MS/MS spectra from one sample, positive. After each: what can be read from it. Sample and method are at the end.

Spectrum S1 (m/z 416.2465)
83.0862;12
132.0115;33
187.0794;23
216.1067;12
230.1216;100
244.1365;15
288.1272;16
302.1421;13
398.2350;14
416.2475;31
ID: Formula C21H37NO5S ([M+H]+), rings plus double bonds: 4. No structure assigned. tR 236 s.
Peak formulas, by exact mass: 416.2475 C21H38NO5S+ precursor | 302.1421 C14H24NO4S+ loss of C7H14O | 288.1272 C13H22NO4S+ loss of C8H16O | 244.1365 C12H22NO2S+ loss of C9H16O3 | 230.1216 C11H20NO2S+ loss of C10H18O3 | 216.1067 C10H18NO2S+ | 187.0794 C9H15O2S+ | 132.0115 C4H6NO2S+ | 83.0862 C6H11+

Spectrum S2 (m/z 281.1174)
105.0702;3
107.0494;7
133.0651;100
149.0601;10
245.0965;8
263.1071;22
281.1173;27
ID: Composition C18H17O3+; not identified further. (p = 0.98). tR 225 s.
Peak formulas, by exact mass: 281.1173 C18H17O3+ precursor | 263.1071 C18H15O2+ loss of H2O | 245.0965 C18H13O+ loss of 2 H2O | 149.0601 C9H9O2+ loss of C9H8O | 133.0651 C9H9O+ loss of C9H8O2 | 107.0494 C7H7O+ loss of C11H10O2

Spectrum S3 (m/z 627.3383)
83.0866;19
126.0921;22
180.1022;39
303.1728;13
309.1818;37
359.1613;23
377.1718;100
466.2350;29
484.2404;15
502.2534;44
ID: Likely formula C33H46N4O8 ([M+H]+, ion C33H47N4O8+). Class: Tetrapyrroles and derivatives. (p = 0.92). tR 228 s.
Peak formulas, by exact mass: 466.2350 C26H32N3O5+ loss of C7H15NO3 | 377.1718 C19H25N2O6+ | 359.1613 C19H23N2O5+ | 309.1818 C16H25N2O4+ | 303.1728 C20H21N3+• | 180.1022 C10H14NO2+ | 126.0921 C7H12NO+ | 83.0866 C6H11+

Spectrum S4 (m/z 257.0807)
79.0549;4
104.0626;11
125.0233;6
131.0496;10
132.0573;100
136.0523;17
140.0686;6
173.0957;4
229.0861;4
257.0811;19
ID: Best ion formula, uncertain: C15H13O4+. (p = 0.64). tR 232 s.
Peak formulas, by exact mass: 257.0811 C15H13O4+ precursor | 136.0523 C8H8O2+• | 132.0573 C9H8O+• | 131.0496 C9H7O+ loss of C6H6O3 | 125.0233 C6H5O3+ loss of C9H8O | 104.0626 C8H8+• | 79.0549 C6H7+ loss of C9H6O4

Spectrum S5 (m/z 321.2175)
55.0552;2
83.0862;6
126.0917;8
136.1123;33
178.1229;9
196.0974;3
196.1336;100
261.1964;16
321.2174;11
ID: Best ion formula, uncertain: C18H29N2O3+. (p = 0.81). tR 227 s.
Peak formulas, by exact mass: 321.2174 C18H29N2O3+ precursor | 261.1964 C16H25N2O+ loss of C2H4O2 | 196.1336 C11H18NO2+ loss of C7H11NO | 178.1229 C11H16NO+ loss of C7H13NO2 | 136.1123 C9H14N+ loss of C9H15NO3 | 126.0917 C7H12NO+ loss of C11H17NO2 | 83.0862 C6H11+

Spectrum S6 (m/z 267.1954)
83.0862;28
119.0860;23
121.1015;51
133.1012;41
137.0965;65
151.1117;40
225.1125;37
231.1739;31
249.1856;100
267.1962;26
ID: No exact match. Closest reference: FA 18:2;O3 ([M+H-2H2O]+ 293.2111), shifted by -26.0157 (-C2H2). That gives C16H27O3+. Treat the relationship as a lead only. tR 234 s.
Peak formulas, by exact mass: 267.1962 C16H27O3+ precursor | 249.1856 C16H25O2+ loss of H2O | 151.1117 C10H15O+ loss of C6H12O2 | 137.0965 C9H13O+ loss of C7H14O2 | 133.1012 C10H13+ loss of C6H14O3 | 121.1015 C9H13+ loss of C7H14O3 | 119.0860 C9H11+ loss of C7H16O3 | 83.0862 C6H11+ loss of C10H16O3

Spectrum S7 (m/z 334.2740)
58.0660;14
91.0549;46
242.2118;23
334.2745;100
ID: Likely formula C21H36NO2 ([M]+, ion C21H36NO2+). (p = 0.98). tR 231 s.
Structure candidates for C21H36NO2 [M]+, most likely first: C[N+](C)(CCCCCCCCCCCC(=O)O)Cc1ccccc1 (in silico): 20% | other: 80%
Peak formulas, by exact mass: 334.2745 C21H36NO2+ precursor | 242.2118 C14H28NO2+ loss of C7H8 | 91.0549 C7H7+ | 58.0660 C3H8N+

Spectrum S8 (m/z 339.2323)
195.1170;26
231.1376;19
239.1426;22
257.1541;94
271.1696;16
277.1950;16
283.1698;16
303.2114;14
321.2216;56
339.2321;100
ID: Best ion formula, uncertain: C23H31O2+. (p = 0.81). tR 222 s.
Peak formulas, by exact mass: 339.2321 C23H31O2+ precursor | 321.2216 C23H29O+ loss of H2O | 303.2114 C23H27+ loss of 2 H2O | 283.1698 C19H23O2+ loss of C4H8 | 277.1950 C21H25+ loss of C2H6O2 | 271.1696 C18H23O2+ loss of C5H8 | 257.1541 C17H21O2+ loss of C6H10 | 195.1170 C15H15+ loss of C8H16O2

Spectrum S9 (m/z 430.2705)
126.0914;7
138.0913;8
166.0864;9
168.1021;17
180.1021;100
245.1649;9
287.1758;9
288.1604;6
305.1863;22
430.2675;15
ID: Composition C24H36N3O4+; not identified further. (p = 0.96). tR 237 s.
Peak formulas, by exact mass: 430.2675 C24H36N3O4+ precursor | 305.1863 C17H25N2O3+ loss of C7H11NO | 288.1604 C17H22NO3+ loss of C7H14N2O | 287.1758 C17H23N2O2+ loss of C7H13NO2 | 245.1649 C15H21N2O+ loss of C9H15NO3 | 180.1021 C10H14NO2+ | 168.1021 C9H14NO2+ | 166.0864 C9H12NO2+ | 138.0913 C8H12NO+ | 126.0914 C7H12NO+

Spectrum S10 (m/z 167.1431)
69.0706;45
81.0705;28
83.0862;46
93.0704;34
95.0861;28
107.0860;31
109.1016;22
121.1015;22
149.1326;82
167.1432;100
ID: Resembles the [M+H-2H2O]+ spectrum of 12-Hydroxy lauric acid (O=C(O)CCCCCCCCCCCO, m/z 181.1587); the precursor differs by -CH2. That gives C11H19O+. tR 230 s.
Peak formulas, by exact mass: 167.1432 C11H19O+ precursor | 149.1326 C11H17+ loss of H2O | 121.1015 C9H13+ loss of C2H6O | 109.1016 C8H13+ loss of C3H6O | 107.0860 C8H11+ loss of C3H8O | 95.0861 C7H11+ loss of C4H8O | 93.0704 C7H9+ loss of C4H10O | 83.0862 C6H11+ loss of C5H8O | 81.0705 C6H9+ loss of C5H10O | 69.0706 C5H9+ loss of C6H10O

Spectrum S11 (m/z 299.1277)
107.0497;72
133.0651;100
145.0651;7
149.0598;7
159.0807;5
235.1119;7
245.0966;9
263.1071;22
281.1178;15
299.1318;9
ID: Putatively Enterolactone (C18H18O4, [M+H]+): O=C1OCC(Cc2cccc(O)c2)C1Cc1cccc(O)c1. tR 224 s.
Peak formulas, by exact mass: 299.1318 C18H19O4+ precursor | 281.1178 C18H17O3+ loss of H2O | 263.1071 C18H15O2+ loss of 2 H2O | 245.0966 C18H13O+ loss of 3 H2O | 235.1119 C17H15O+ loss of CH2O2 + H2O | 159.0807 C11H11O+ loss of C7H8O3 | 149.0598 C9H9O2+ loss of C9H10O2 | 145.0651 C10H9O+ loss of C8H10O3 | 133.0651 C9H9O+ loss of C9H10O3 | 107.0497 C7H7O+ loss of C11H12O3

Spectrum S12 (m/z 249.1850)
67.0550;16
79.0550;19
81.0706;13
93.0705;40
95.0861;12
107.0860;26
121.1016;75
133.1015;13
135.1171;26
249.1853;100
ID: Composition C16H25O2+; not identified further. (p = 1.00). tR 233 s.
Peak formulas, by exact mass: 249.1853 C16H25O2+ precursor | 135.1171 C10H15+ loss of C6H10O2 | 133.1015 C10H13+ loss of C6H12O2 | 121.1016 C9H13+ loss of C7H12O2 | 107.0860 C8H11+ loss of C8H14O2 | 95.0861 C7H11+ loss of C9H14O2 | 93.0705 C7H9+ loss of C9H16O2 | 81.0706 C6H9+ loss of C10H16O2 | 79.0550 C6H7+ loss of C10H18O2 | 67.0550 C5H7+ loss of C11H18O2

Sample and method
Species: Homo sapiens
Acquired on: Q Exactive
Sample metadata: method: C18 reverse phase, ESI positive, Q Exactive; material: feces; time: visit T3; extract: methanol-water (1:1); treatment: anti-inflammatory diet; clinical group: rheumatoid arthritis
Project: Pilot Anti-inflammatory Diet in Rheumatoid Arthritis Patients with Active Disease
